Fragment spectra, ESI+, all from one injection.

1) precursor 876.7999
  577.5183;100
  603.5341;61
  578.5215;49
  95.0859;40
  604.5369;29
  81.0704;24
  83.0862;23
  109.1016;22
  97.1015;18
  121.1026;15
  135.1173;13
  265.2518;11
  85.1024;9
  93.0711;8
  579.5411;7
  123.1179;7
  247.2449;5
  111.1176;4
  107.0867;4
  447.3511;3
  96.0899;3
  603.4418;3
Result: triacylglycerol; TG 52:2; C55H102O6; [M+NH4]+. It comes off at 5.9 min.
Peak assignments: 81.0704 C6H9+; 83.0862 C6H11+; 85.1024 C6H13+; 93.0711 C7H9+; 95.0859 C7H11+; 97.1015 C7H13+; 109.1016 C8H13+; 111.1176 C8H15+; 121.1026 C9H13+; 123.1179 C9H15+; 135.1173 C10H15+

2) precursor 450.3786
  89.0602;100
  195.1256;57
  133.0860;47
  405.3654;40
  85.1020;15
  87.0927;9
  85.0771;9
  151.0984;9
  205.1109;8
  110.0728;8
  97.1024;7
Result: Ion formula C24H52NO6+; adduct and structure open. It comes off at 6.0 min.
Peak assignments: 85.1020 C6H13+; 97.1024 C7H13+; 195.1256 C11H17NO2+•

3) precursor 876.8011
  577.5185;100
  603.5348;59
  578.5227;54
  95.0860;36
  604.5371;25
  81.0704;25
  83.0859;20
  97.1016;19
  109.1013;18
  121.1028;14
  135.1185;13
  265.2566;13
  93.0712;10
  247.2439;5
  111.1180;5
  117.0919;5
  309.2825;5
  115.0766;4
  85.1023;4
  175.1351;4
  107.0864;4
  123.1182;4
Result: Lipid: TG 52:2 (C55H102O6, [M+NH4]+). Only the total of carbons and double bonds is known. It comes off at 6.5 min.
Peak assignments: 81.0704 C6H9+; 83.0859 C6H11+; 85.1023 C6H13+; 93.0712 C7H9+; 95.0860 C7H11+; 97.1016 C7H13+; 109.1013 C8H13+; 111.1180 C8H15+; 115.0766 C6H11O2+; 117.0919 C6H13O2+; 247.2439 C18H31+

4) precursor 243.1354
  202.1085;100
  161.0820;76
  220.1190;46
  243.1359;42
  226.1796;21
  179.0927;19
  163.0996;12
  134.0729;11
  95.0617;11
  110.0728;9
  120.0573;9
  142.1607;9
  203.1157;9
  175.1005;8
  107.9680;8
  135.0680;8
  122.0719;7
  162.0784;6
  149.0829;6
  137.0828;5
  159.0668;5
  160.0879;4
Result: Ion formula C12H15N6+; adduct and structure open. Another ion of the same compound would help confirm this. It comes off at 7.0 min.
Peak assignments: 95.0617 C5H7N2+; 122.0719 C6H8N3+; 135.0680 C6H7N4+; 137.0828 C6H9N4+; 149.0829 C7H9N4+; 159.0668 C8H7N4+; 160.0879 C9H10N3+; 161.0820 C8H9N4+; 162.0784 C7H8N5+; 202.1085 C10H12N5+; 243.1359 C12H15N6+ precursor

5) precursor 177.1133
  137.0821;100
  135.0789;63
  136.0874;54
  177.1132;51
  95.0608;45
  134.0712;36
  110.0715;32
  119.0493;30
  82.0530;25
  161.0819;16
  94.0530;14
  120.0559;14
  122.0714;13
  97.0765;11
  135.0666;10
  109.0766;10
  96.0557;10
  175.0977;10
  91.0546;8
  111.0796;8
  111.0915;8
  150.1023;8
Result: Ion formula C9H13N4+; adduct and structure open. It comes off at 7.2 min.
Peak assignments: 91.0546 C7H7+; 94.0530 C5H6N2+•; 95.0608 C5H7N2+; 96.0557 C4H6N3+; 97.0765 C5H9N2+; 109.0766 C6H9N2+; 110.0715 C5H8N3+; 111.0915 C6H11N2+; 120.0559 C6H6N3+; 122.0714 C6H8N3+; 134.0712 C7H8N3+; 135.0666 C6H7N4+; 135.0789 C7H9N3+•; 136.0874 C7H10N3+; 137.0821 C6H9N4+; 150.1023 C8H12N3+; 161.0819 C8H9N4+; 177.1132 C9H13N4+ precursor

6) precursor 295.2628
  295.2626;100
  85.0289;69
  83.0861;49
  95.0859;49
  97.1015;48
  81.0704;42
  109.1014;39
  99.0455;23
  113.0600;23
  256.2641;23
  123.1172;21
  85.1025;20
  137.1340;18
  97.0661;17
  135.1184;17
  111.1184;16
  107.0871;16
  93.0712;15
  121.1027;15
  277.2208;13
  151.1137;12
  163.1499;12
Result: Ion formula C19H35O2+; adduct and structure open. It comes off at 5.8 min.
Peak assignments: 81.0704 C6H9+; 83.0861 C6H11+; 85.0289 C4H5O2+; 93.0712 C7H9+; 95.0859 C7H11+; 97.0661 C6H9O+; 97.1015 C7H13+; 109.1014 C8H13+; 113.0600 C6H9O2+; 123.1172 C9H15+; 295.2626 C19H35O2+ precursor

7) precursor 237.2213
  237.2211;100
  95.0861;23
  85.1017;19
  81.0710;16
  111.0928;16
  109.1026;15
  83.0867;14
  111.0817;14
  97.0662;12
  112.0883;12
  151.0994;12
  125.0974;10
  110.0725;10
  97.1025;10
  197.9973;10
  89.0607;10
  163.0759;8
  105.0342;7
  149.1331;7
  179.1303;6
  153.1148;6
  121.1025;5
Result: Ion formula C16H29O+; adduct and structure open. It comes off at 5.7 min.
Peak assignments: 81.0710 C6H9+; 83.0867 C6H11+; 85.1017 C6H13+; 95.0861 C7H11+; 97.1025 C7H13+; 109.1026 C8H13+; 111.0817 C7H11O+; 121.1025 C9H13+; 125.0974 C8H13O+; 149.1331 C11H17+; 237.2211 C16H29O+ precursor

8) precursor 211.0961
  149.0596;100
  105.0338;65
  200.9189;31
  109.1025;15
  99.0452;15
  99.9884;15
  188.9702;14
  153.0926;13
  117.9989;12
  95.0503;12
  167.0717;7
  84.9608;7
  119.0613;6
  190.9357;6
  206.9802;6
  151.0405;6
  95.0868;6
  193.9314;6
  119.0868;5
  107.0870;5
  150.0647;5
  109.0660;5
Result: Ion C11H15O4+, likely [M+H]+ of C11H14O4; structure open. Class: Benzene and substituted derivatives. It comes off at 8.8 min.
Chance of each structure for C11H14O4 [M+H]+: 2-(2-Hydroxyethoxy)ethyl benzoate, O=C(OCCOCCO)c1ccccc1, p=0.56; other, p=0.44
Peak assignments: 95.0503 C6H7O+; 95.0868 C7H11+; 99.0452 C5H7O2+; 105.0338 C7H5O+; 109.0660 C7H9O+; 109.1025 C8H13+; 119.0868 C9H11+; 149.0596 C9H9O2+; 151.0405 C8H7O3+; 167.0717 C9H11O3+

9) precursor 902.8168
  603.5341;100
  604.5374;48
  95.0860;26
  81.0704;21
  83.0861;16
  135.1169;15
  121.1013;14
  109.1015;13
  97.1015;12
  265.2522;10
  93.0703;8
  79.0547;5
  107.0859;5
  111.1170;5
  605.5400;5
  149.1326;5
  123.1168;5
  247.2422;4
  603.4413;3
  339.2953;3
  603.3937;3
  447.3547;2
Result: [M+NH4]+ of TG 54:3, C57H104O6 (rule-based lipid annotation). It comes off at 6.7 min.
Peak assignments: 79.0547 C6H7+; 81.0704 C6H9+; 83.0861 C6H11+; 93.0703 C7H9+; 95.0860 C7H11+; 97.1015 C7H13+; 107.0859 C8H11+; 109.1015 C8H13+; 111.1170 C8H15+; 121.1013 C9H13+; 123.1168 C9H15+; 135.1169 C10H15+; 149.1326 C11H17+

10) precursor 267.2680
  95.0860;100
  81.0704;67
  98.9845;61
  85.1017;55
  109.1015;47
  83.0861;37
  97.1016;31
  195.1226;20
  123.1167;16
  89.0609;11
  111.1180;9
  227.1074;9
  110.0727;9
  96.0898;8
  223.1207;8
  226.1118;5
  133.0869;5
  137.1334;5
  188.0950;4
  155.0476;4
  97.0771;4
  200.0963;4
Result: Ion formula C18H35O+; adduct and structure open. It comes off at 6.1 min.
Peak assignments: 81.0704 C6H9+; 83.0861 C6H11+; 85.1017 C6H13+; 95.0860 C7H11+; 97.1016 C7H13+; 109.1015 C8H13+; 111.1180 C8H15+; 123.1167 C9H15+; 137.1334 C10H17+

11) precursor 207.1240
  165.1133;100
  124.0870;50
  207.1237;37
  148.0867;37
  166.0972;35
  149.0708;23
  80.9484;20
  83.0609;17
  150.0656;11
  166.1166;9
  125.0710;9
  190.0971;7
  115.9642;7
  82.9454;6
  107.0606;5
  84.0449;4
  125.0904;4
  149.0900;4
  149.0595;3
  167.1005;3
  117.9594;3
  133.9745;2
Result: Ion formula C10H15N4O+; adduct and structure open. It comes off at 7.8 min.
Peak assignments: 83.0609 C4H7N2+; 84.0449 C4H6NO+; 107.0606 C6H7N2+; 124.0870 C6H10N3+; 125.0710 C6H9N2O+; 148.0867 C8H10N3+; 149.0708 C8H9N2O+; 165.1133 C8H13N4+; 166.0972 C8H12N3O+; 207.1237 C10H15N4O+ precursor

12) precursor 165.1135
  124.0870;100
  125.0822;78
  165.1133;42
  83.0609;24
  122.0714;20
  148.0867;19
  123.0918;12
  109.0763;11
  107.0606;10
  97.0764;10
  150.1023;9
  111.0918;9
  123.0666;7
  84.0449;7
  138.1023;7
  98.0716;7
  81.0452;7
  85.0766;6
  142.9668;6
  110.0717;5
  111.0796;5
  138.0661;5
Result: Ion formula C8H13N4+; adduct and structure open. It comes off at 5.7 min.
Peak assignments: 81.0452 C4H5N2+; 83.0609 C4H7N2+; 85.0766 C4H9N2+; 97.0764 C5H9N2+; 98.0716 C4H8N3+; 107.0606 C6H7N2+; 109.0763 C6H9N2+; 110.0717 C5H8N3+; 111.0918 C6H11N2+; 122.0714 C6H8N3+; 123.0666 C5H7N4+; 123.0918 C7H11N2+; 124.0870 C6H10N3+; 125.0822 C5H9N4+; 138.1023 C7H12N3+; 148.0867 C8H10N3+; 165.1133 C8H13N4+ precursor

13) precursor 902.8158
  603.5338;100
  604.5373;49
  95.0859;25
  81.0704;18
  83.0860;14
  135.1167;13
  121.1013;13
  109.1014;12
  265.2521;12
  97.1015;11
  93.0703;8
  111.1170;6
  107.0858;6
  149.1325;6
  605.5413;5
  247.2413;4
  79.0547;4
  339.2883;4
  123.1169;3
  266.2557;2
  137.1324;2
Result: [M+NH4]+ of TG 54:3, C57H104O6 (rule-based lipid annotation). It comes off at 6.0 min.
Peak assignments: 79.0547 C6H7+; 81.0704 C6H9+; 83.0860 C6H11+; 93.0703 C7H9+; 95.0859 C7H11+; 97.1015 C7H13+; 107.0858 C8H11+; 109.1014 C8H13+; 111.1170 C8H15+; 121.1013 C9H13+; 135.1167 C10H15+; 149.1325 C11H17+

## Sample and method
Mass spectrometer: Q Exactive
Run type: blank
Study: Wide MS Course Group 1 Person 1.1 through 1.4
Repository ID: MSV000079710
